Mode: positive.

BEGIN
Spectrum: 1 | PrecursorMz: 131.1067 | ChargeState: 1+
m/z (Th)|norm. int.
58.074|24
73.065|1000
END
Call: Composition C7H15O2+; not identified further. Estimated probability 1.00. Eluted at 1.0 min. CE 30.
Chance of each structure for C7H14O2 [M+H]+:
  4-methoxy-4-methylpentan-2-one, COC(C)(C)CC(C)=O 11%
  none of these 89%
Peak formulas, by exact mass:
  73.065 C4H9O+ (C3H6O lost)

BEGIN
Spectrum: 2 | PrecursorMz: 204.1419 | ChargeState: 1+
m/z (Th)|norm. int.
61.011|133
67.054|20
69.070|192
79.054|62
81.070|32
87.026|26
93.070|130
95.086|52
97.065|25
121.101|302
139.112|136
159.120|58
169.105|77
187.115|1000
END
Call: Composition C10H22NOS+; not identified further. Estimated probability 1.00. Eluted at 1.0 min. CE 30.
Peak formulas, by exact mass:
  187.115 C10H19OS+ (NH3 lost)
  169.105 C10H17S+ (H2O + NH3 lost)
  159.120 C9H19S+ (CH3NO lost)
  139.112 C9H15O+ (CH7NS lost)
  121.101 C9H13+ (CH9NOS lost)
  95.086 C7H11+ (C3H11NOS lost)
  93.070 C7H9+ (C3H13NOS lost)
  79.054 C6H7+ (C4H15NOS lost)
  69.070 C5H9+ (C5H13NOS lost)
  61.011 C2H5S+ (C8H17NO lost)

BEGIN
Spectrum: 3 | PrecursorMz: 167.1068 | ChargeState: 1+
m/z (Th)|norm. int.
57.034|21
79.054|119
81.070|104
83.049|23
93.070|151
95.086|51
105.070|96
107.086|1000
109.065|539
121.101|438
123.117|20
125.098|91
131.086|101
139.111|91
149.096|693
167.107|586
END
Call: Composition C10H15O2+; not identified further. May be an in-source fragment. Estimated probability 1.00. Eluted at 1.0 min. CE 30.
Peak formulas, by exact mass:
  167.107 C10H15O2+ (precursor)
  149.096 C10H13O+ (H2O lost)
  139.111 C9H15O+ (CO lost)
  131.086 C10H11+ (2 H2O lost)
  121.101 C9H13+ (CH2O2 lost)
  109.065 C7H9O+ (C3H6O lost)
  107.086 C8H11+ (C2H4O2 lost)
  105.070 C8H9+ (C2H6O2 lost)
  95.086 C7H11+ (C3H4O2 lost)
  93.070 C7H9+ (C3H6O2 lost)
  81.070 C6H9+ (C4H6O2 lost)
  79.054 C6H7+ (C4H8O2 lost)

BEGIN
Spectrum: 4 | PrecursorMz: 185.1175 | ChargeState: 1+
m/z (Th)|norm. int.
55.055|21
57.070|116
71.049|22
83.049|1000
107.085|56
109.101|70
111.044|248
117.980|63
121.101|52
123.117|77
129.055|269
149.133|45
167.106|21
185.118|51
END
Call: Composition C10H17O3+; not identified further. Estimated probability 1.00. Eluted at 0.9 min. CE 30.
Peak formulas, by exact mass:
  185.118 C10H17O3+ (precursor)
  129.055 C6H9O3+ (C4H8 lost)
  123.117 C9H15+ (CH2O3 lost)
  121.101 C9H13+ (CH2O2 + H2O lost)
  111.044 C6H7O2+ (C4H10O lost)
  109.101 C8H13+ (C2H4O3 lost)
  107.085 C8H11+ (C2H6O3 lost)
  83.049 C5H7O+ (C5H10O2 lost)
  57.070 C4H9+ (C6H8O3 lost)

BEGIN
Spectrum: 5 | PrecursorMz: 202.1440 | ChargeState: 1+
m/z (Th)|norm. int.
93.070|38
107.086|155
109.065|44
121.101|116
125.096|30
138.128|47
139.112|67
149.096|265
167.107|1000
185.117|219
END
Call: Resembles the [M+NH4]+ spectrum of gamma-Octanolactone (CCCCC1CCC(=O)O1, m/z 160.1332); the precursor differs by +C2H2O. 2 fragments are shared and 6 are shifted. So [M+NH4]+ of C10H16O3. Treat the relationship as a lead only. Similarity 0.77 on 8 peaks. Eluted at 1.0 min. CE 30.
Peak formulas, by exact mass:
  185.117 C10H17O3+ (NH3 lost)
  167.107 C10H15O2+ (H2O + NH3 lost)
  149.096 C10H13O+ (2 H2O + NH3 lost)
  139.112 C9H15O+ (CH5NO2 lost)
  125.096 C8H13O+ (C2H7NO2 lost)
  109.065 C7H9O+ (C3H11NO2 lost)
  107.086 C8H11+ (C2H9NO3 lost)

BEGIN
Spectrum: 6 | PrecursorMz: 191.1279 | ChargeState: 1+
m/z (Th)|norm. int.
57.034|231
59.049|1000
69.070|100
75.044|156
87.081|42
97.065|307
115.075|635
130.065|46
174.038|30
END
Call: Likely formula C9H18O4 ([M+H]+, ion C9H19O4+). Estimated probability 0.82. Eluted at 1.1 min. CE 30.
Peak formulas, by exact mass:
  115.075 C6H11O2+ (C3H8O2 lost)
  97.065 C6H9O+ (C3H10O3 lost)
  87.081 C5H11O+ (C4H8O3 lost)
  75.044 C3H7O2+ (C6H12O2 lost)
  69.070 C5H9+ (C4H10O4 lost)
  59.049 C3H7O+ (C6H12O3 lost)
  57.034 C3H5O+ (C6H14O3 lost)

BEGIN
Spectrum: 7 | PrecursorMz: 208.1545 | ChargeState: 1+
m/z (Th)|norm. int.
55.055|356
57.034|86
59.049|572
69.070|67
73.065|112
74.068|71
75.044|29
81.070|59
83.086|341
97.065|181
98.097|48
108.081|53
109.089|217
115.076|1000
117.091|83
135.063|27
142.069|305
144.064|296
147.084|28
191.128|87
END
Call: Composition C9H22NO4+; not identified further. Estimated probability 0.99. Eluted at 1.1 min. CE 30.
Peak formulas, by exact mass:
  191.128 C9H19O4+ (NH3 lost)
  117.091 C6H13O2+ (C3H9NO2 lost)
  115.076 C6H11O2+ (C3H11NO2 lost)
  97.065 C6H9O+ (C3H13NO3 lost)
  83.086 C6H11+ (C3H11NO4 lost)
  81.070 C6H9+ (C3H13NO4 lost)
  73.065 C4H9O+ (C5H13NO3 lost)
  69.070 C5H9+ (C4H13NO4 lost)
  59.049 C3H7O+ (C6H15NO3 lost)
  57.034 C3H5O+ (C6H17NO3 lost)
  55.055 C4H7+ (C5H15NO4 lost)

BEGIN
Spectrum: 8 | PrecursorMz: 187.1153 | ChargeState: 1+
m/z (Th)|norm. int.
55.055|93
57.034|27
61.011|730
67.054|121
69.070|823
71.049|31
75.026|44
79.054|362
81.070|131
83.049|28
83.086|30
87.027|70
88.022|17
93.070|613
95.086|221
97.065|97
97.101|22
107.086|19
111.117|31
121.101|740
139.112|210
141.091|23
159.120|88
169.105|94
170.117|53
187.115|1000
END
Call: Composition C10H19OS+; not identified further. Estimated probability 1.00. Eluted at 1.0 min. CE 30.
Peak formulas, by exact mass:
  187.115 C10H19OS+ (precursor)
  169.105 C10H17S+ (H2O lost)
  159.120 C9H19S+ (CO lost)
  139.112 C9H15O+ (CH4S lost)
  121.101 C9H13+ (CH6OS lost)
  97.065 C6H9O+ (C4H10S lost)
  95.086 C7H11+ (C3H8OS lost)
  93.070 C7H9+ (C3H10OS lost)
  87.027 C4H7S+ (C6H12O lost)
  81.070 C6H9+ (C4H10OS lost)
  79.054 C6H7+ (C4H12OS lost)
  75.026 C3H7S+ (C7H12O lost)
  69.070 C5H9+ (C5H10OS lost)
  67.054 C5H7+ (C5H12OS lost)
  61.011 C2H5S+ (C8H14O lost)
  55.055 C4H7+ (C6H12OS lost)

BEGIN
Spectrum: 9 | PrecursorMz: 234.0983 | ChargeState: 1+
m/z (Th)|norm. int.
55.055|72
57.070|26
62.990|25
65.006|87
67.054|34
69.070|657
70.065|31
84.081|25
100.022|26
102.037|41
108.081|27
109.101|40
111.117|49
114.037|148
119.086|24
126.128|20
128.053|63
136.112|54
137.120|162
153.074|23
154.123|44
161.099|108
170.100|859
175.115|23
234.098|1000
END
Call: Composition C10H20NOS2+; not identified further. Estimated probability 1.00. Eluted at 1.0 min. CE 30.
Peak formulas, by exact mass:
  234.098 C10H20NOS2+ (precursor)
  170.100 C9H16NS+ (CH4OS lost)
  161.099 C8H17OS+ (C2H3NS lost)
  154.123 C9H16NO+ (CH4S2 lost)
  136.112 C9H14N+ (CH6OS2 lost)
  128.053 C6H10NS+ (C4H10OS lost)
  114.037 C5H8NS+ (C5H12OS lost)
  111.117 C8H15+ (C2H5NOS2 lost)
  109.101 C8H13+ (C2H7NOS2 lost)
  102.037 C4H8NS+ (C6H12OS lost)
  69.070 C5H9+ (C5H11NOS2 lost)
  65.006 CH5OS+ (C9H15NS lost)
  55.055 C4H7+ (C6H13NOS2 lost)

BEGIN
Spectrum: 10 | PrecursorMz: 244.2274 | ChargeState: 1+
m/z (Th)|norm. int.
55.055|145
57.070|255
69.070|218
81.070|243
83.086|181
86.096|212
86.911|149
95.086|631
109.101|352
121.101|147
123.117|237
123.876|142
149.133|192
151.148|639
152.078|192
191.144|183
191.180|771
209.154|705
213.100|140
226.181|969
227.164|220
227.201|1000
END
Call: Composition C14H30NO2+; not identified further. This ion alone may not settle the call. Estimated probability 0.98. Eluted at 0.9 min. CE 30.
Peak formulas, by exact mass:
  227.201 C14H27O2+ (NH3 lost)
  191.180 C14H23+ (2 H2O + NH3 lost)
  151.148 C11H19+ (C3H11NO2 lost)
  149.133 C11H17+ (C3H13NO2 lost)
  123.117 C9H15+ (C5H15NO2 lost)
  121.101 C9H13+ (C5H17NO2 lost)
  109.101 C8H13+ (C6H17NO2 lost)
  95.086 C7H11+ (C7H19NO2 lost)
  83.086 C6H11+ (C8H19NO2 lost)
  81.070 C6H9+ (C8H21NO2 lost)
  69.070 C5H9+ (C9H21NO2 lost)
  57.070 C4H9+ (C10H21NO2 lost)
  55.055 C4H7+ (C10H23NO2 lost)

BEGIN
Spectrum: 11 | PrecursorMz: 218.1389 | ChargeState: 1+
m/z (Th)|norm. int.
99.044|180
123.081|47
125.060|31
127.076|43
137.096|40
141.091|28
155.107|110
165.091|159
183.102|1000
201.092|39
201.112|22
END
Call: Composition C10H20NO4+; not identified further. Estimated probability 1.00. Eluted at 1.1 min. CE 30.
Peak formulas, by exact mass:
  183.102 C10H15O3+ (H2O + NH3 lost)
  165.091 C10H13O2+ (2 H2O + NH3 lost)
  155.107 C9H15O2+ (CH5NO2 lost)
  127.076 C7H11O2+ (C3H9NO2 lost)
  123.081 C8H11O+ (C2H9NO3 lost)
  99.044 C5H7O2+ (C5H13NO2 lost)

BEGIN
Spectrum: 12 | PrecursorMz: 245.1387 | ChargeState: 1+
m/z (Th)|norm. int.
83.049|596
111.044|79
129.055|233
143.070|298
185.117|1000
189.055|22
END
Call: Likely formula C12H20O5 ([M+H]+, ion C12H21O5+). Estimated probability 0.94. Eluted at 0.9 min. CE 30.
Peak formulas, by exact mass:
  185.117 C10H17O3+ (C2H4O2 lost)
  143.070 C7H11O3+ (C5H10O2 lost)
  129.055 C6H9O3+ (C6H12O2 lost)
  111.044 C6H7O2+ (C6H14O3 lost)
  83.049 C5H7O+ (C7H14O4 lost)

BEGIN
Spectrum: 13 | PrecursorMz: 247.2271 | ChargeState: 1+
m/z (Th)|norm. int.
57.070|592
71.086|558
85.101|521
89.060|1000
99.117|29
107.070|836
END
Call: Composition C14H31O3+; not identified further. Estimated probability 1.00. Eluted at 1.0 min. CE 30.
Peak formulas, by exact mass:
  107.070 C4H11O3+ (C10H20 lost)
  85.101 C6H13+ (C8H18O3 lost)
  71.086 C5H11+ (C9H20O3 lost)
  57.070 C4H9+ (C10H22O3 lost)

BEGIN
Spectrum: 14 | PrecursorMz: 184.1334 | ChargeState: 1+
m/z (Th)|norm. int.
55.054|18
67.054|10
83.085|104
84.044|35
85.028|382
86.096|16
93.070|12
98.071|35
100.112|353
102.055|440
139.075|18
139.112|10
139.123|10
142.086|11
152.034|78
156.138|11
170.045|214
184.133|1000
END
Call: Likely formula C10H17NO2 ([M+H]+, ion C10H18NO2+). Estimated probability 0.93. Eluted at 1.0 min. CE 30.
Chance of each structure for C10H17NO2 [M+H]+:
  N-cyclohexyl-3-oxobutanamide, CC(=O)CC(=O)NC1CCCCC1 8%
  4-(cyclohexylamino)but-2-enoic acid, O=C(O)C=CCNC1CCCCC1 6%
  none of these 86%
Peak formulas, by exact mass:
  184.133 C10H18NO2+ (precursor)
  139.075 C8H11O2+ (C2H7N lost)
  102.055 C4H8NO2+ (C6H10 lost)
  100.112 C6H14N+ (C4H4O2 lost)
  85.028 C4H5O2+ (C6H13N lost)
  84.044 C4H6NO+ (C6H12O lost)
  83.085 C6H11+ (C4H7NO2 lost)

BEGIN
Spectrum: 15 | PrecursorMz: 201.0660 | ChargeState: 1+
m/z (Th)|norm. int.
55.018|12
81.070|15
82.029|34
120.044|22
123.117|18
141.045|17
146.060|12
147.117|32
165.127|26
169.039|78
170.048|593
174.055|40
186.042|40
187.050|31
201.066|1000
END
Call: Composition C11H9N2O2+; not identified further. Estimated probability 0.98. Eluted at 1.0 min. CE 30.
Peak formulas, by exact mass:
  201.066 C11H9N2O2+ (precursor)
  187.050 C10H7N2O2+ (CH2 lost)
  174.055 C10H8NO2+ (HCN lost)
  170.048 C10H6N2O+•
  82.029 C4H4NO+ (C7H5NO lost)

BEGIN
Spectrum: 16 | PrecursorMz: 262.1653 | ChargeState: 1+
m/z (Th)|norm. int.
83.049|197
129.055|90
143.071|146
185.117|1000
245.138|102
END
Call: Composition C12H24NO5+; not identified further. Estimated probability 0.99. Eluted at 0.9 min. CE 30.
Peak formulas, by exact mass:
  245.138 C12H21O5+ (NH3 lost)
  185.117 C10H17O3+ (C2H7NO2 lost)
  143.071 C7H11O3+ (C5H13NO2 lost)
  129.055 C6H9O3+ (C6H15NO2 lost)
  83.049 C5H7O+ (C7H17NO4 lost)

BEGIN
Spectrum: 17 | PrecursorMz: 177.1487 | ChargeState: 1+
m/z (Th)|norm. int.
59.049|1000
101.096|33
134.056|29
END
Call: Likely formula C9H20O3 ([M+H]+, ion C9H21O3+). Likely class: Organooxygen compounds. Estimated probability 0.98. Eluted at 1.0 min. CE 30.
Peak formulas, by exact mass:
  59.049 C3H7O+ (C6H14O2 lost)

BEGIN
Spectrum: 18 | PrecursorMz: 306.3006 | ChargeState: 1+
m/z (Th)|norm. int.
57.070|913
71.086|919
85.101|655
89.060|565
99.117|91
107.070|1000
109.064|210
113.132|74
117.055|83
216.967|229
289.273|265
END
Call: Likely formula C17H36O3 ([M+NH4]+, ion C17H40NO3+). Likely class: Organooxygen compounds. Estimated probability 0.96. Eluted at 0.9 min. CE 30.
Chance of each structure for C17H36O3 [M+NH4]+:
  2-(2-tridecoxyethoxy)ethanol, CCCCCCCCCCCCCOCCOCCO 16%
  none of these 84%
Peak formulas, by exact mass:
  113.132 C8H17+ (C9H23NO3 lost)
  107.070 C4H11O3+ (C13H29N lost)
  99.117 C7H15+
  85.101 C6H13+
  71.086 C5H11+
  57.070 C4H9+

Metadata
Organism or sample type: Arabidopsis thaliana
MS platform: Thermo Q Exactive HF hybrid Orbitrap
Material: plant tissue
Method: HILIC amide, positive mode
Study: Arabidopsis Nit1 knockout metabolomics
